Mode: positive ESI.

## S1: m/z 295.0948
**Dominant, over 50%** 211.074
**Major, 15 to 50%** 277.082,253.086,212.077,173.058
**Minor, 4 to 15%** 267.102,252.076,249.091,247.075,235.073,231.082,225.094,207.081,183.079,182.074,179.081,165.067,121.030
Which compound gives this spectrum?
Composition C18H15O4+; not identified further. Retention time: 207 s.

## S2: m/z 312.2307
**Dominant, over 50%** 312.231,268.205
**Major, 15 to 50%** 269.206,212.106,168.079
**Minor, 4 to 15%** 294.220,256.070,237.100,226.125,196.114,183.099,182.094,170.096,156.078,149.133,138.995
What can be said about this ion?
Assigned ions: 294.220 C21H28N+, 268.205 C19H26N+, 212.106 C14H14NO+, 182.094 C13H12N+, 170.096 C12H12N+, 168.079 C12H10N+. Composition C21H30NO+; not identified further. Retention time: 323 s.

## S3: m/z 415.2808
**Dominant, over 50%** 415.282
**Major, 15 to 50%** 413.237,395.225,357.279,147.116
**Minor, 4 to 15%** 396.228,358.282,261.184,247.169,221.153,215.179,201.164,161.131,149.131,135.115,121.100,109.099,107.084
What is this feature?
Assigned ions: 357.279 C24H37O2+, 221.153 C14H21O2+, 147.116 C11H15+, 135.115 C10H15+, 121.100 C9H13+, 109.099 C8H13+. ChenoDeoxyCholic acid, CC(CCC(=O)O)C1CCC2C3C(O)CC4CC(O)CCC4(C)C3CCC12C or a close isomer (C24H40O4, [M+Na]+). Retention time: 361 s.
Candidates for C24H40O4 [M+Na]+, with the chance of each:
  Deoxycholic acid, CC(CCC(=O)O)C1CCC2C3CCC4CC(O)CCC4(C)C3CC(O)C12C 0.30
  ChenoDeoxyCholic acid, CC(CCC(=O)O)C1CCC2C3C(O)CC4CC(O)CCC4(C)C3CCC12C 0.06
  CC(CCC(=O)O)C1CCC2C3CCC4CC(O)CCC4(C)C3C(O)CC12C 0.05
  Hyodeoxycholic acid, CC(CCC(=O)O)C1CCC2C3CC(O)C4CC(O)CCC4(C)C3CCC12C 0.03
  none of these 0.56

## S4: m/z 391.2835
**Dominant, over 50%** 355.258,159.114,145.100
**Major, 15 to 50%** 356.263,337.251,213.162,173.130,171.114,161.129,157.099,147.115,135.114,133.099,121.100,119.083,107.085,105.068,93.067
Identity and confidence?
Fragment formulas: 355.258 C24H35O2+, 159.114 C12H15+, 145.100 C11H13+. Ion C24H39O4+, likely [M+H]+ of C24H38O4; structure open. Likely class: Steroids and steroid derivatives. Retention time: 308 s.
Candidates, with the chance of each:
  CC(CCC(=O)O)C1CCC2C3CC(=O)C4CC(O)CCC4(C)C3CCC12C as [M+H]+ 0.16
  3beta,7beta-Dihydroxychol-5-en-24-oic Acid, CC(CCC(=O)O)C1CCC2C3C(O)C=C4CC(O)CCC4(C)C3CCC12C as [M+H]+ 0.06
  Muricholic acid, CC(CCC(=O)O)C1CCC2C3C(O)C(O)C4CC(O)CCC4(C)C3CCC12C as [M+H-H2O]+ 0.04
  12alpha-hydroxy-3-oxo-5beta-cholan-24-oate, CC(CCC(=O)O)C1CCC2C3CCC4CC(=O)CCC4(C)C3CC(O)C12C as [M+H]+ 0.04
  none of these 0.70

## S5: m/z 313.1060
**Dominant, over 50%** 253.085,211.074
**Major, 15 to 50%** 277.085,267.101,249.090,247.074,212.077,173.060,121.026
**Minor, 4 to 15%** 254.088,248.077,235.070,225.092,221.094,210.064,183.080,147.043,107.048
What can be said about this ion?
Fragment formulas: 277.085 C18H13O3+, 267.101 C17H15O3+, 253.085 C16H13O3+, 211.074 C14H11O2+. Composition C18H17O5+; not identified further. Retention time: 207 s.

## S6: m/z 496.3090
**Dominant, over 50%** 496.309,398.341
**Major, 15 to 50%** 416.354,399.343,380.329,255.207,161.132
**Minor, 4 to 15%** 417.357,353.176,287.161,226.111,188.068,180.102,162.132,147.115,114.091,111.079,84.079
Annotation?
Main product ions: 398.341 C27H44NO+, 380.329 C24H46NS+, 255.207 C19H27+, 161.132 C12H17+. Ion C27H46NO5S+, likely [M+H]+ of C27H45NO5S; structure open. Retention time: 266 s.
Candidates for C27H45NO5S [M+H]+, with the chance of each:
  CC1CCC2(NC1)OC1CC3C4CCC5CC(OS(=O)(=O)O)CCC5(C)C4CCC3(C)C1C2C (in silico) 0.19
  none of these 0.81

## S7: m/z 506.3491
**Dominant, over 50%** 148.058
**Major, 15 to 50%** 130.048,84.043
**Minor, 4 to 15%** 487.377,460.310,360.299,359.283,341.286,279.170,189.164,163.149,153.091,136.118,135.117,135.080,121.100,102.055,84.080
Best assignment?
Fragment formulas: 148.058 C5H10NO4+, 130.048 C5H8NO3+, 102.055 C4H8NO2+, 84.043 C4H6NO+. Ion C29H48NO6+, likely [M+H]+ of C29H47NO6; structure open. Likely class: Steroids and steroid derivatives. Retention time: 319 s.
Candidates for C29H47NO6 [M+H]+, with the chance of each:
  glutamylolithocholic acid, CC(CCC(=O)NC(CCC(=O)O)C(=O)O)C1CCC2C3CCC4CC(O)CCC4(C)C3CCC12C 0.45
  none of these 0.55

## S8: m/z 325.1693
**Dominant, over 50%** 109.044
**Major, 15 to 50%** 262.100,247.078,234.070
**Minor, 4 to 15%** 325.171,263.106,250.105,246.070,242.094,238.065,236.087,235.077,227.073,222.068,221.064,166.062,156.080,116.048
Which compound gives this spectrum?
Marker ions: 109.044 fluorobenzyl. [M+H]+, C20H21FN2O, CN(C)CCCC1(c2ccc(F)cc2)OCc2cc(C#N)ccc21, Citalopram [level 2]. Retention time: 249 s.

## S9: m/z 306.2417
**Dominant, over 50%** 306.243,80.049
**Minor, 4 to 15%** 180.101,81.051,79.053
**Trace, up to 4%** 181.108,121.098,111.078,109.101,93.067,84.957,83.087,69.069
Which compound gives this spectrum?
Main product ions: 180.101 C10H14NO2+, 80.049 C5H6N+, 79.053 C6H7+. Composition C19H32NO2+; not identified further. Retention time: 279 s.

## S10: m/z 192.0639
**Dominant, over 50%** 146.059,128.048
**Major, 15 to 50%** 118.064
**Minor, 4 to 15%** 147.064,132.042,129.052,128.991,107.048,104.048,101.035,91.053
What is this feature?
Main product ions: 146.059 C9H8NO+, 132.042 C8H6NO+, 128.048 C9H6N+, 118.064 C8H8N+. [M+H]+, C10H9NO3, O=C(O)CC1C(=O)Nc2ccccc21, (2-oxo-2,3-dihydro-1H-indol-3-yl)acetic acid [level 2] Ambiguous: 2-oxo-1,2,3,4-tetrahydroquinoline-4-carboxylic acid (O=C1CC(C(=O)O)c2ccccc2N1) fits too. Retention time: 158 s.

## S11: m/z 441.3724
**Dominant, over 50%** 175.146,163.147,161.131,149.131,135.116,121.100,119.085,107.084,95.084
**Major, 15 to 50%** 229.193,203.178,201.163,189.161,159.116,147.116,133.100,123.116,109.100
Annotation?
Main product ions: 163.147 C12H19+, 161.131 C12H17+, 135.116 C10H15+, 121.100 C9H13+, 107.084 C8H11+, 95.084 C7H11+. Composition C30H49O2+; not identified further. Retention time: 437 s.

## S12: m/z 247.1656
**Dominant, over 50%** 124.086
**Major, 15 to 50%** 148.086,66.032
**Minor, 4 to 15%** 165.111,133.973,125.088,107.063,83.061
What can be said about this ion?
Fragments: 148.086 C8H10N3+, 124.086 C6H10N3+, 66.032 C4H4N+. Ion formula probably C12H19N6+. Retention time: 682 s.

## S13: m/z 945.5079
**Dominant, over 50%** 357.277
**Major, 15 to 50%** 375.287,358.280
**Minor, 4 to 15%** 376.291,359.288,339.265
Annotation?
Composition C48H81O14S2+; not identified further. Retention time: 309 s.
Candidates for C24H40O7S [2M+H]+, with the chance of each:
  Ursodeoxycholic acid 3-sulfate, CC(CCC(=O)O)C1CCC2C3C(O)CC4CC(OS(=O)(=O)O)CCC4(C)C3CCC12C 0.13
  CC(CCC(=O)O)C1CCC2C3CCC4CC(OS(=O)(=O)O)CCC4(C)C3CC(O)C12C 0.12
  deoxycholic acid 12-sulfate, CC(CCC(=O)O)C1CCC2C3CCC4CC(O)CCC4(C)C3CC(OS(=O)(=O)O)C12C 0.06
  Chenodeoxycholic acid sulfate, CC(CCC(=O)O)C1CCC2C3C(OS(=O)(=O)O)CC4CC(O)CCC4(C)C3CCC12C 0.04
  none of these 0.65

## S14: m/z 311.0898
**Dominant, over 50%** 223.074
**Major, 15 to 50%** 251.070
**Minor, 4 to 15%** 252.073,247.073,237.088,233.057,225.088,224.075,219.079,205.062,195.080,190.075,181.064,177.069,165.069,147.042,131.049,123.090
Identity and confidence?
Composition C18H15O5+; not identified further. Retention time: 217 s.

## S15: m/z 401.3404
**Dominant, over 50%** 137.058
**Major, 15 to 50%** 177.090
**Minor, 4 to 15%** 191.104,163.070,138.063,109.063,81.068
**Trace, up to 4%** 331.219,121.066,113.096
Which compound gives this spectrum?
Peaks explained: 177.090 C11H13O2+, 137.058 C8H9O2+. Composition C27H45O2+; not identified further. Retention time: 502 s.
Candidates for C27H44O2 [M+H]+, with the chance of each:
  CC(=CCCC1(C)CCc2cc(O)cc(C)c2O1)CCCC(C)CCCC(C)C 0.30
  none of these 0.70

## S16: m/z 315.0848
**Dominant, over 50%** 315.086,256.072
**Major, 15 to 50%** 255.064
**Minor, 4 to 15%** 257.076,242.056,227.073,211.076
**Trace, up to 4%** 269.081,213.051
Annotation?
Ion C17H15O6+, likely [M+H]+ of C17H14O6; structure open. Retention time: 224 s.
Candidates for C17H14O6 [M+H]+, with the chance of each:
  COc1ccc2c(c1)c(=O)oc1c(C)c(OCC(=O)O)ccc12 0.44
  none of these 0.56

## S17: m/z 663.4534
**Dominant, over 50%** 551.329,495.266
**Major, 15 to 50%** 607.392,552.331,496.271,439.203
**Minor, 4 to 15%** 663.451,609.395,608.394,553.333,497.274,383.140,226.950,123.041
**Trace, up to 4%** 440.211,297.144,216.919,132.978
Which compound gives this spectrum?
Fragments: 551.329 C34H48O4P+, 495.266 C30H40O4P+. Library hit: Tris(2,4-di-tert-butylphenyl)phosphate; C42H63O4P; [M+H]+; CC(C)(C)c1ccc(OP(=O)(Oc2ccc(C(C)(C)C)cc2C(C)(C)C)Oc2ccc(C(C)(C)C)cc2C(C)(C)C)c(C(C)(C)C)c1. Retention time: 675 s.

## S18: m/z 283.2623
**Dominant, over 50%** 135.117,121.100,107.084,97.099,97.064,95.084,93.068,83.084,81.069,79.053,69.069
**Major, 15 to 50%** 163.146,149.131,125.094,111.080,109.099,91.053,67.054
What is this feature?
Assigned ions: 107.084 C8H11+, 95.084 C7H11+, 83.084 C6H11+. Composition C18H35O2+; not identified further. Retention time: 429 s.

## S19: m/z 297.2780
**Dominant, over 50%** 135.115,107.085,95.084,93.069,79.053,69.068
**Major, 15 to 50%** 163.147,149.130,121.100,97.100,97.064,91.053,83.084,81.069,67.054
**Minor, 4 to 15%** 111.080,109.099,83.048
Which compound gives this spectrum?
Composition C19H37O2+; not identified further. Retention time: 488 s.

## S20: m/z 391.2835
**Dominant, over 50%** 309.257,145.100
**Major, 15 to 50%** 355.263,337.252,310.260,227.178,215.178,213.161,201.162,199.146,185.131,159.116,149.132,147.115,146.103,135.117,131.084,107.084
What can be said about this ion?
Neutral losses: H4O2 (two waters) to 355.263. Level 2: 12-Ketolithocholic acid | C24H38O4 | [M+H]+ | C(CC(=O)O)C(C)C1CCC2C3CCC4CC(O)CCC4(C)C3CC(=O)C12C. Retention time: 342 s.

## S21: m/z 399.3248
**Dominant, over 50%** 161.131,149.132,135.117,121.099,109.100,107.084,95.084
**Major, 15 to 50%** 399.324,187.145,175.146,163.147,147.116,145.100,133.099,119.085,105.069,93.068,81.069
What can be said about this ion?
Peaks explained: 135.117 C10H15+, 121.099 C9H13+, 109.100 C8H13+, 107.084 C8H11+. Composition C27H43O2+; not identified further. Retention time: 419 s.

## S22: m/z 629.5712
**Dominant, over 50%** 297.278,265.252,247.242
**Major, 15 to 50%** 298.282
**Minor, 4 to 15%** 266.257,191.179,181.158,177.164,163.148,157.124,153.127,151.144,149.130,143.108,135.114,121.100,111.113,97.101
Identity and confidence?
Fragments: 297.278 C19H37O2+, 265.252 C18H33O+, 247.242 C18H31+, 149.130 C11H17+. Composition C38H77O6+; not identified further. Retention time: 488 s.

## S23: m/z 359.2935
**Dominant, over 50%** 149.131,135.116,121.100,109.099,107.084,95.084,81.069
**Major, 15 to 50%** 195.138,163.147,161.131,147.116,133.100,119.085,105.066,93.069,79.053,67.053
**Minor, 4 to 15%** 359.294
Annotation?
Fragment formulas: 135.116 C10H15+, 121.100 C9H13+, 107.084 C8H11+. [M+H-H2O]+, C24H40O3, CC(CCC(=O)O)C1CCC2C3CCC4CC(O)CCC4(C)C3CCC12C, Lithocholic acid [level 2]. Retention time: 409 s.

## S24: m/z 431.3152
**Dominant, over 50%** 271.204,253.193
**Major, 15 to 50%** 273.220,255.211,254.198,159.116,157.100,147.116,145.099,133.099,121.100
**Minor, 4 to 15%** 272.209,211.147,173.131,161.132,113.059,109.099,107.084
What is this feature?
Fragment formulas: 271.204 C19H27O+, 253.193 C19H25+. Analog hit: diosgenin | CC1CCC2(OC1)OC1CC3C4CC=C5CC(O)CCC5(C)C4CCC3(C)C1C2C | [M+H]+ | delta +15.9949 | +O. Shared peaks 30, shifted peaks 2. So [M+H]+ of C27H42O4. Most simply an extra oxygen (hydroxylated or oxidized form), position undetermined. The scaffold is a hypothesis. Retention time: 403 s.

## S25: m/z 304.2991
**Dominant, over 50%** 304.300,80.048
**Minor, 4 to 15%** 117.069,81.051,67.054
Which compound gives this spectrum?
Fragments: 117.069 C9H9+, 80.048 C5H6N+, 67.054 C5H7+. Composition C21H38N+; not identified further. Retention time: 433 s.

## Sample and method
Organism: Homo sapiens
Instrument: maXis
Preparation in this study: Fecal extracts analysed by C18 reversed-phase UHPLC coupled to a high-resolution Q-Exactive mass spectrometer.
Study design: Untargeted metabolomics of human fecal samples from people with inflammatory bowel disease (Crohn's disease, ulcerative colitis) and healthy people, to relate metabolite profiles to disease group and severity. Runs include extraction blanks, no-injection blanks and standard mixes.
Clinical group: Crohn's disease
Material: feces
Project: IBD Severity Part 2 Human Samples
Accession: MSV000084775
